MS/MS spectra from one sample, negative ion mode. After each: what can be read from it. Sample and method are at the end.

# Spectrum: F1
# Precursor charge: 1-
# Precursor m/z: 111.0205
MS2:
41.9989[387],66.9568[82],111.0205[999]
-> Composition C4H3N2O2-; not identified further. Elutes at 13 s. CE 30.
Fragment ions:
111.0205: precursor
41.9989: CNO-
Structure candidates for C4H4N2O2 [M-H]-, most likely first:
Uracil, O=c1cc[nH]c(=O)[nH]1 0.16
not listed 0.84

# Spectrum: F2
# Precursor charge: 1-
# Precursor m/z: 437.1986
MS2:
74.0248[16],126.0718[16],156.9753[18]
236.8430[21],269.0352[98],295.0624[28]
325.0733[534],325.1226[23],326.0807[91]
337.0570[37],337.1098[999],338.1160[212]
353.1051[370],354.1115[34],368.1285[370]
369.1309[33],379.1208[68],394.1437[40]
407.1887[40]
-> Likely formula C26H30O6 ([M-H]-, ion C26H29O6-). Elutes at 305 s. CE 30.
Fragment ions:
407.1887: C25H27O5-
379.1208: C22H19O6-
368.1285: C21H20O6-•
353.1051: C20H17O6-
337.1098: C20H17O5-
325.0733: C18H13O6-
Structure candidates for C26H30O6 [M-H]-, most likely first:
COC1Oc2ccc(CC=C(C)C)c(O)c2C(=O)c2c(O)cc(C)c(OCC=C(C)C)c21 0.21
not listed 0.79

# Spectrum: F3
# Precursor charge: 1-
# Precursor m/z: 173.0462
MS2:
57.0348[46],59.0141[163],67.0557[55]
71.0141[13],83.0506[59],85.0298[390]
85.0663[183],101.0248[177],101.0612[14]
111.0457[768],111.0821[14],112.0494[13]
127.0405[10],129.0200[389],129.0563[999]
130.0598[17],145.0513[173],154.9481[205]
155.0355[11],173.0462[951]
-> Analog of 3-Hydroxyglutaric acid (O=C(O)CC(O)CC(=O)O); mass difference +26.0157, +C2H2. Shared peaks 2, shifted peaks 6. Ion C7H9O5-, neutral C7H10O5. The scaffold is a hypothesis. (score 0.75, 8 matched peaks). Elutes at 277 s. CE 30.
Fragment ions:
173.0462: precursor
155.0355: C7H7O4-
129.0563: C6H9O3-
129.0200: C5H5O4-
127.0405: C6H7O3-
111.0457: C6H7O2-
101.0248: C4H5O3-
85.0298: C4H5O2-
83.0506: C5H7O-
71.0141: C3H3O2-
67.0557: C5H7-
59.0141: C2H3O2-
57.0348: C3H5O-

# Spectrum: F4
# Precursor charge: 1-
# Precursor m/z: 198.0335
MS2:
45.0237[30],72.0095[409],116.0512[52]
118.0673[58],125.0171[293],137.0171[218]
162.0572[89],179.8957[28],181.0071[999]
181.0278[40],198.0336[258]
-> Composition C9H9ClNO2-; not identified further. Class: Carboxylic acids and derivatives. Elutes at 105 s. CE 30.
Fragment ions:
198.0336: precursor
181.0071: C9H6ClO2-
162.0572: C9H8NO2-
137.0171: C8H6Cl-
125.0171: C7H6Cl-
118.0673: C8H8N-
116.0512: C8H6N-
72.0095: C2H2NO2-

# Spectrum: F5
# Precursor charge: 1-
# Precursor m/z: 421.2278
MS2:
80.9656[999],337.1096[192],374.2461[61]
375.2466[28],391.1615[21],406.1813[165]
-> Likely formula C20H38O7S ([M-H]-, ion C20H37O7S-). Class: Fatty Acyls. Elutes at 346 s. CE 30.
Fragment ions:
80.9656: HO3S-
Structure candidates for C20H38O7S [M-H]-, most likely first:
Docusate, CCCCC(CC)COC(=O)CC(C(=O)OCC(CC)CCCC)S(=O)(=O)O 0.30
1,4-dioctoxy-1,4-dioxobutane-2-sulfonic acid, CCCCCCCCOC(=O)CC(C(=O)OCCCCCCCC)S(=O)(=O)O 0.11
CC(COC(=O)CC(C(=O)OCC(C)CC(C)(C)C)S(=O)(=O)O)CC(C)(C)C 0.08
2,3-bis(2-ethylhexyl)-2-sulfobutanedioic acid, CCCCC(CC)CC(C(=O)O)C(CC(CC)CCCC)(C(=O)O)S(=O)(=O)O 0.07
1,4-di(octan-4-yloxy)-1,4-dioxobutane-2-sulfonic acid, CCCCC(CCC)OC(=O)CC(C(=O)OC(CCC)CCCC)S(=O)(=O)O 0.05
not listed 0.39

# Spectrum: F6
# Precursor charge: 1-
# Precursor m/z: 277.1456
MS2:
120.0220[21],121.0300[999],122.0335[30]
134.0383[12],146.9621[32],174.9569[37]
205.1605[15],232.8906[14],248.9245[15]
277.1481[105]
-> Likely formula C16H22O4 ([M-H]-, ion C16H21O4-). Class: Benzene and substituted derivatives. Elutes at 304 s. CE 30.
Fragment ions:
277.1481: precursor
121.0300: C7H5O2-
Structure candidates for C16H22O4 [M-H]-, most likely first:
Mono(2-ethylhexyl) terephthalate, CCCCC(CC)COC(=O)c1ccc(C(=O)O)cc1 0.07
3-(2-ethylhexoxycarbonyl)benzoic acid, CCCCC(CC)COC(=O)c1cccc(C(=O)O)c1 0.05
not listed 0.88

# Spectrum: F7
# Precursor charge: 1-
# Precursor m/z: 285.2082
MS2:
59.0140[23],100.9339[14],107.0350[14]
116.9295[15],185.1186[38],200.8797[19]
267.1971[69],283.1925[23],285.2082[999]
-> Likely formula C16H30O4 ([M-H]-, ion C16H29O4-). Elutes at 309 s. CE 30.
Fragment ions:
285.2082: precursor
267.1971: C16H27O3-
185.1186: C10H17O3-
107.0350: C3H7O4-
59.0140: C2H3O2-

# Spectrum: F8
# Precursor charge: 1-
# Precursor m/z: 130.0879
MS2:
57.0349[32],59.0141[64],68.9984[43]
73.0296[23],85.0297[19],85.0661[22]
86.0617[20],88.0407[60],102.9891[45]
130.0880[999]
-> Likely formula C6H13NO2 ([M-H]-, ion C6H12NO2-). Elutes at 232 s. CE 30.
Fragment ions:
130.0880: precursor
88.0407: C3H6NO2-
86.0617: C4H8NO-
85.0661: C5H9O-
85.0297: C4H5O2-
73.0296: C3H5O2-
68.9984: C3HO2-
59.0141: C2H3O2-
57.0349: C3H5O-

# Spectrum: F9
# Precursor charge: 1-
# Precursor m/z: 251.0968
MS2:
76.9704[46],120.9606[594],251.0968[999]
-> Likely formula C10H20O5S ([M-H]-, ion C10H19O5S-). Class: Organic sulfonic acids and derivatives. Elutes at 271 s. CE 30.
Fragment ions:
251.0968: precursor
120.9606: C2HO4S-
76.9704: CHO2S-
Structure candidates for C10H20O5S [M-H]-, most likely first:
2-octoxy-2-oxoethanesulfonic acid, CCCCCCCCOC(=O)CS(=O)(=O)O 0.47
2-(6-methylheptoxy)-2-oxoethanesulfonic acid, CC(C)CCCCCOC(=O)CS(=O)(=O)O 0.06
CCCCC(CC)COC(=O)CS(=O)(=O)O (in silico) 0.05
not listed 0.42

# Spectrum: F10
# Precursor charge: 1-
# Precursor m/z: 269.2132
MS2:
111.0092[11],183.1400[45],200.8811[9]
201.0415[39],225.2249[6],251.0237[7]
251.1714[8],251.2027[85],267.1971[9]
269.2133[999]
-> Composition C16H29O3-; not identified further. Class: Fatty Acyls. Elutes at 338 s. CE 30.
Fragment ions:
269.2133: precursor
251.2027: C16H27O2-
183.1400: C11H19O2-

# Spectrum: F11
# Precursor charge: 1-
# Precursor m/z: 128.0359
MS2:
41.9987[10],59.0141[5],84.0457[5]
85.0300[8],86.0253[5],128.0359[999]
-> Likely formula C5H7NO3 ([M-H]-, ion C5H6NO3-). Elutes at 44 s. CE 30.
Fragment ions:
128.0359: precursor
86.0253: C3H4NO2-
85.0300: C4H5O2-
84.0457: C4H6NO-
59.0141: C2H3O2-
41.9987: CNO-
Structure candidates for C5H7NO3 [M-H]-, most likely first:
dimethadione, CC1(C)OC(=O)N=C1O 0.41
2-(4-oxoazetidin-2-yl)acetic acid, O=C(O)CC1CC(=O)N1 0.04
not listed 0.55

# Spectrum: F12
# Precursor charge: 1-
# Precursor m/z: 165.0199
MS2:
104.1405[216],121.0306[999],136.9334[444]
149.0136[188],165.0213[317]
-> Likely formula C8H6O4 ([M-H]-, ion C8H5O4-). Elutes at 276 s. CE 30.
Fragment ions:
165.0213: precursor
121.0306: C7H5O2-
Structure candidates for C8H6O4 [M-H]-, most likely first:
Terephthalic acid, O=C(O)c1ccc(C(=O)O)cc1 0.36
not listed 0.64

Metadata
Instrument: Thermo Orbitrap Exploris 120
Study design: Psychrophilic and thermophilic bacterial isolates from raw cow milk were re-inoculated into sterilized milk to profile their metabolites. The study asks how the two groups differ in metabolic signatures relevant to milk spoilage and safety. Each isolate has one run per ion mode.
Method: negative ion mode
Group: psychrophile
Strain: isolate A40
Material: sterilized milk culture
Treatment: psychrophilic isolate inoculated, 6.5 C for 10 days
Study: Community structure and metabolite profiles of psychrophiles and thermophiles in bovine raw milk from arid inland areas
